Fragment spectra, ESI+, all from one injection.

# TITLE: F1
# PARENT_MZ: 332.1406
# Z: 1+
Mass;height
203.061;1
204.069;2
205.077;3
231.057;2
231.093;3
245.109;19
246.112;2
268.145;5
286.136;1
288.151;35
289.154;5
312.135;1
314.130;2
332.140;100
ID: C17H19FN3O3+; most likely C17H18FN3O3 as [M+H]+. No structure assigned. Class: Quinolines and derivatives. Confidence 1.00. Elutes at 116 s.

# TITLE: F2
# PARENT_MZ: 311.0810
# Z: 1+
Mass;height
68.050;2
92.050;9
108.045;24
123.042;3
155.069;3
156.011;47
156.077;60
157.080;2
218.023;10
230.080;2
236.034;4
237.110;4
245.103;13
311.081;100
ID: C12H14N4O4S, seen as [M+H]+. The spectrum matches Sulfadimethoxine, n1c(NS(=O)(=O)c2ccc(N)cc2)cc(OC)nc1OC (MSI level 2). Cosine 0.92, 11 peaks. Elutes at 128 s.

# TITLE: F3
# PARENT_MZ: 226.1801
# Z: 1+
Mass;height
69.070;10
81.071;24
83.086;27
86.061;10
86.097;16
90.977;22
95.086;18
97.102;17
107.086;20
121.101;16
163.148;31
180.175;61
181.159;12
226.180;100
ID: The ion is C13H24NO2+. Confidence 1.00. Elutes at 131 s.
Ranked candidates: 13-amino-13-oxotridecanoic acid, NC(=O)CCCCCCCCCCCC(=O)O as [M+H-H2O]+ (in silico): 0.09 | azacyclotetradecane-2,14-dione, O=C1CCCCCCCCCCCC(=O)N1 as [M+H]+: 0.03 | 12-(methylamino)-12-oxododecanoic acid, CNC(=O)CCCCCCCCCCC(=O)O as [M+H-H2O]+: 0.03 | not listed: 0.85

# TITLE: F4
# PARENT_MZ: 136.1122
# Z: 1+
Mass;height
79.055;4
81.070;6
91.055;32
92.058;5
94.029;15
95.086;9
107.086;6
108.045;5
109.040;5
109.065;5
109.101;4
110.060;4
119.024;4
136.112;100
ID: The ion is C9H14N+. Confidence 0.99. Elutes at 148 s.

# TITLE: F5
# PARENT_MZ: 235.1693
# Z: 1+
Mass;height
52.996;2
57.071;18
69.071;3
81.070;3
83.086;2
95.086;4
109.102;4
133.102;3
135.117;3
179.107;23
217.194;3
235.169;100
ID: The ion is C15H23O2+. Confidence 1.00. Elutes at 151 s.

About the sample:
MS platform: Q Exactive
Method: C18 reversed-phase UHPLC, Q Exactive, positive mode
Run type: blank
Dataset: Lab Serum Samples - No Phree Kit 020520
Tags: mouse, serum
Repository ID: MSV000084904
